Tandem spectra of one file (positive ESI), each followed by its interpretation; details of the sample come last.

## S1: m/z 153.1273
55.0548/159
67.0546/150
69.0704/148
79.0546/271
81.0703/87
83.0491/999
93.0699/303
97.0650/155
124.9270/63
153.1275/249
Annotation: Ion formula C10H17O+; adduct and structure open. Estimated probability 1.00. Observed at 0.1 min.
Peaks:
- 153.1275 C10H17O+ (precursor)
- 97.0650 C6H9O+ (C4H8 lost)
- 93.0699 C7H9+ (C3H8O lost)
- 83.0491 C5H7O+ (C5H10 lost)
- 81.0703 C6H9+ (C4H8O lost)
- 79.0546 C6H7+ (C4H10O lost)
- 69.0704 C5H9+ (C5H8O lost)
- 67.0546 C5H7+ (C5H10O lost)
- 55.0548 C4H7+ (C6H10O lost)

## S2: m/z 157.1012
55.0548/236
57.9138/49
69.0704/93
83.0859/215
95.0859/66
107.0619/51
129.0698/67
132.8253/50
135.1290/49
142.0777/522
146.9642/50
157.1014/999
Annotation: Ion formula probably C12H13+. Estimated probability 0.83. Observed at 0.1 min.
Peaks:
- 157.1014 C12H13+ (precursor)
- 142.0777 C11H10+•
- 129.0698 C10H9+ (C2H4 lost)
- 69.0704 C5H9+ (C7H4 lost)
- 55.0548 C4H7+

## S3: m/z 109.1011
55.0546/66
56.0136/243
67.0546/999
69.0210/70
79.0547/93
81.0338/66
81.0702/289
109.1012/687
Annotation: Ion formula C8H13+; adduct and structure open. Estimated probability 1.00. Observed at 0.1 min.
Peaks:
- 109.1012 C8H13+ (precursor)
- 81.0702 C6H9+ (C2H4 lost)
- 79.0547 C6H7+ (C2H6 lost)
- 67.0546 C5H7+ (C3H6 lost)
- 55.0546 C4H7+ (C4H6 lost)

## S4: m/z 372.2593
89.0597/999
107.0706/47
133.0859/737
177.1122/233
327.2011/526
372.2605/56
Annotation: Likely formula C16H34O8 ([M+NH4]+, ion C16H38NO8+). Likely class: Organooxygen compounds. Estimated probability 0.95. Observed at 2.0 min.
Possible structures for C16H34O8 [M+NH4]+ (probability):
- 20% CCOCCOCCOCCOCCOCCOCCOCCO
- 80% not listed
Peaks:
- 372.2605 C16H38NO8+ (precursor)
- 327.2011 C14H31O8+ (C2H7N lost)
- 177.1122 C8H17O4+
- 133.0859 C6H13O3+
- 107.0706 C4H11O3+
- 89.0597 C4H9O2+

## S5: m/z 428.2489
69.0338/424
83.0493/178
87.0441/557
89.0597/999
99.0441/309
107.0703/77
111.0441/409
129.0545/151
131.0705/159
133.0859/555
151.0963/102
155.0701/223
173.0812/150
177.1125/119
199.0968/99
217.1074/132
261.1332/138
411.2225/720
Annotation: Likely formula C18H34O10 ([M+NH4]+, ion C18H38NO10+). Estimated probability 0.98. Observed at 2.0 min.
Peaks:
- 411.2225 C18H35O10+ (NH3 lost)
- 217.1074 C10H17O5+
- 199.0968 C10H15O4+
- 177.1125 C8H17O4+
- 173.0812 C8H13O4+
- 155.0701 C8H11O3+
- 151.0963 C6H15O4+
- 133.0859 C6H13O3+
- 131.0705 C6H11O3+
- 129.0545 C6H9O3+
- 111.0441 C6H7O2+
- 107.0703 C4H11O3+
- 99.0441 C5H7O2+
- 89.0597 C4H9O2+
- 87.0441 C4H7O2+
- 83.0493 C5H7O+
- 69.0338 C4H5O+

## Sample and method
Mass spectrometer: Q Exactive
Method: Luna 1.6 um C18 PS
Run type: blank
Study: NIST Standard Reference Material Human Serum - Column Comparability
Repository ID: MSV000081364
